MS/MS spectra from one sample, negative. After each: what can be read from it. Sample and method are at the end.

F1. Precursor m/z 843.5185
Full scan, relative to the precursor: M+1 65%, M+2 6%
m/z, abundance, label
152.9949, 5, C3H6O5P-
259.2437, 4, C19H31-
285.2592, 3, 
303.2328, 100, C20H31O2-
329.2484, 85, C22H33O2-
331.2658, 4, 
843.5234, 42, C48H76O10P- precursor
Result: phosphatidylglycerol (or its isomer BMP); PG 20:4_22:5; C48H77O10P; [M-H]-. Double-bond positions are not determined. Eluted at 216 s. Collision energy 30.

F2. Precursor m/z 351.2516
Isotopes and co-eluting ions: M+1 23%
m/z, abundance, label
283.2643, 100, C18H35O2- (loss of CHNaO2)
351.2526, 30, C19H36NaO4- precursor
Result: The ion is C19H36NaO4-. This ion alone may not settle the call. (p = 0.93). Eluted at 189 s. Collision energy 30.

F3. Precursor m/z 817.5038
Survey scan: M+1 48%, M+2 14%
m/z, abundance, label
152.9951, 5, C3H6O5P-
259.2430, 6, C19H31-
279.2332, 25, C18H31O2-
303.2331, 100, C20H31O2-
327.2328, 8, C22H31O2-
817.5043, 31, C46H74O10P- precursor
Result: [M-H]- of PG 20:4_20:4, C46H75O10P (rule-based lipid annotation). Eluted at 214 s. Collision energy 30.

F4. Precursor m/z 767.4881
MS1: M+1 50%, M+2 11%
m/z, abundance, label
152.9948, 5, C3H6O5P-
277.2173, 81, C18H29O2-
279.2329, 100, C18H31O2-
767.4872, 23, C42H72O10P- precursor
Result: Fragments are those of a phosphatidylglycerol (or its isomer BMP). Mass fits PG 18:2_18:3, C42H73O10P, as [M-H]-. Eluted at 208 s. Collision energy 30.

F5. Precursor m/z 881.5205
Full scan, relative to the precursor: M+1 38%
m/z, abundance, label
78.9577, 15, 
96.9683, 3, 
97.9459, 3, 
152.9948, 13, C3H6O5P-
223.0007, 8, C6H8O7P-
241.0114, 31, C6H10O8P-
259.0231, 3, C6H12O9P-
259.2434, 2, C19H31-
279.2328, 46, C18H31O2-
297.0362, 2, 
303.2330, 31, C20H31O2-
415.2289, 11, C28H31O3-
577.2837, 10, 
881.5203, 100, C47H78O13P- precursor
Result: phosphatidylinositol; PI 18:2_20:4; C47H79O13P; [M-H]-. Eluted at 224 s. Collision energy 30.

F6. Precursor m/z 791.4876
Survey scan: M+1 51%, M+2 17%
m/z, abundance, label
152.9948, 5, 
257.2281, 7, C19H29-
277.2172, 13, C18H29O2-
279.2329, 100, C18H31O2-
301.2172, 47, C20H29O2-
303.2330, 10, C20H31O2-
791.4887, 28, C44H72O10P- precursor
Result: PG 18:2_20:5, C44H73O10P, [M-H]-; phosphatidylglycerol (or its isomer BMP) by its class-specific fragments. Eluted at 203 s. Collision energy 30.

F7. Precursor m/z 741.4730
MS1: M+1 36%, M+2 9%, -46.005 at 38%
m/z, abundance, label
227.2012, 7, C14H27O2-
251.2016, 98, C16H27O2-
251.2316, 3, 
279.2330, 100, C18H31O2-
303.2333, 3, 
741.4715, 41, C40H70O10P- precursor
Result: phosphatidylglycerol (or its isomer BMP); PG 16:2_18:2; C40H71O10P; [M-H]-. Eluted at 207 s. Collision energy 30.

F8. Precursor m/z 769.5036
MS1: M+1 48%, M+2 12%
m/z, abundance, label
279.2329, 100, C18H31O2-
769.5039, 18, C42H74O10P- precursor
Result: phosphatidylglycerol (or its isomer BMP); PG 18:2_18:2; C42H75O10P; [M-H]-. Chain lengths come from the fragments; sn-positions and double-bond positions are open. Eluted at 220 s. Collision energy 30.

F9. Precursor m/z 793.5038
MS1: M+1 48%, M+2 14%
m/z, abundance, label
152.9947, 5, 
259.2430, 5, C19H31-
279.2329, 100, C18H31O2-
281.2483, 8, C18H33O2-
301.2179, 3, 
303.2330, 68, C20H31O2-
793.5038, 28, C44H74O10P- precursor
Result: PG 18:2_20:4, C44H75O10P, [M-H]-; phosphatidylglycerol (or its isomer BMP) by its class-specific fragments. Chain lengths come from the fragments; sn-positions and double-bond positions are open. Eluted at 217 s. Collision energy 30.

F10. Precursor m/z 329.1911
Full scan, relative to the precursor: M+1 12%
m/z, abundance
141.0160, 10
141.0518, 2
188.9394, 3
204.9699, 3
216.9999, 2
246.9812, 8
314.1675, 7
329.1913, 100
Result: Unassigned. Eluted at 206 s. Collision energy 30.

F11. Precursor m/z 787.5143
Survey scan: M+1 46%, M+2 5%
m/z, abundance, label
152.9951, 16, C3H6O5P-
199.9794, 3, 
279.2323, 34, C18H31O2-
281.2487, 100, C18H33O2-
295.2278, 83, C18H31O3-
297.2421, 25, 
304.7976, 3, 
356.2964, 3, 
787.5155, 55, C42H76O11P- precursor
Result: Ion C42H76O11P-, likely [M-H]- of C42H77O11P; structure open. (p = 1.00). Eluted at 214 s. Collision energy 30.

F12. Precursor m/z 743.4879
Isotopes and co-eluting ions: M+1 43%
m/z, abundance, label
152.9949, 4, 
251.2019, 10, C16H27O2-
253.2173, 96, C16H29O2-
279.2329, 100, C18H31O2-
281.2484, 11, C18H33O2-
743.4885, 38, C40H72O10P- precursor
Result: Head-group and chain ions give phosphatidylglycerol (or its isomer BMP): PG 16:1_18:2, C40H73O10P, [M-H]-. Eluted at 216 s. Collision energy 30.

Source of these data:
Species: Homo sapiens
Instrument: Thermo Q Exactive HF hybrid Orbitrap
Treatment: fatty acid supplementation
Method: reversed phase C18, negative mode
Mass range: lowmz
Material: iPSC-derived cardiomyocytes
Genotype: HADHA knockout
Time: 6 days
Study: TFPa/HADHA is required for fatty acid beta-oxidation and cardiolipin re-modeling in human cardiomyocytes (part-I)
